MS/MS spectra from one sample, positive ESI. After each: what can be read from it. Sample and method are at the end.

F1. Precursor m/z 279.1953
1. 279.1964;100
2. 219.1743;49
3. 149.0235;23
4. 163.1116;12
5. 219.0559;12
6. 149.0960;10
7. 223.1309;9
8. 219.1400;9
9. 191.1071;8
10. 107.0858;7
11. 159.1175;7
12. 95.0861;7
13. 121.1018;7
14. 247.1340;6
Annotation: Ion formula C17H27O3+; adduct and structure open. RT = 10.1 min.
Peaks: m/z 95.0861 C7H11+ | m/z 107.0858 C8H11+ | m/z 121.1018 C9H13+ | m/z 149.0960 C10H13O+ | m/z 159.1175 C12H15+ | m/z 163.1116 C11H15O+ | m/z 191.1071 C12H15O2+ loss of C5H12O | m/z 219.1743 C15H23O+ loss of C2H4O2 | m/z 279.1964 precursor

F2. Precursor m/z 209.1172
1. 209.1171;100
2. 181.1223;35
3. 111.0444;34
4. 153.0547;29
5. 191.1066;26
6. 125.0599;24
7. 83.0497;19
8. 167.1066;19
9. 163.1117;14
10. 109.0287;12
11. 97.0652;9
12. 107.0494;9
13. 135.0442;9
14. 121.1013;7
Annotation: Ion formula C12H17O3+; adduct and structure open. RT = 10.1 min.
Peaks: m/z 83.0497 C5H7O+ | m/z 97.0652 C6H9O+ | m/z 107.0494 C7H7O+ | m/z 109.0287 C6H5O2+ | m/z 111.0444 C6H7O2+ loss of C6H10O | m/z 121.1013 C9H13+ loss of C3H4O3 | m/z 125.0599 C7H9O2+ loss of C5H8O | m/z 135.0442 C8H7O2+ loss of C4H10O | m/z 153.0547 C8H9O3+ loss of C4H8 | m/z 163.1117 C11H15O+ loss of CH2O2 | m/z 167.1066 C10H15O2+ loss of C2H2O | m/z 181.1223 C11H17O2+ loss of CO | m/z 191.1066 C12H15O2+ loss of H2O | m/z 209.1171 precursor

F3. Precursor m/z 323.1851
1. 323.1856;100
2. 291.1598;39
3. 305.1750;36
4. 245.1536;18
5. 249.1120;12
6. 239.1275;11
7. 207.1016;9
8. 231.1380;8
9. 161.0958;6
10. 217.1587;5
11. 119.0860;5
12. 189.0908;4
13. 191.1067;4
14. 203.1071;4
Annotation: Ion C18H27O5+, likely [M+H]+ of C18H26O5; structure open. RT = 10.1 min.
Peaks: m/z 119.0860 C9H11+ | m/z 161.0958 C11H13O+ | m/z 189.0908 C12H13O2+ | m/z 191.1067 C12H15O2+ | m/z 203.1071 C13H15O2+ | m/z 207.1016 C12H15O3+ | m/z 217.1587 C15H21O+ | m/z 231.1380 C15H19O2+ loss of C3H8O3 | m/z 245.1536 C16H21O2+ loss of C2H6O3 | m/z 249.1120 C14H17O4+ loss of C4H10O | m/z 291.1598 C17H23O4+ loss of CH4O | m/z 305.1750 C18H25O4+ loss of H2O | m/z 323.1856 precursor

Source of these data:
Source given for the study: environmental samples
Instrument: Q Exactive
This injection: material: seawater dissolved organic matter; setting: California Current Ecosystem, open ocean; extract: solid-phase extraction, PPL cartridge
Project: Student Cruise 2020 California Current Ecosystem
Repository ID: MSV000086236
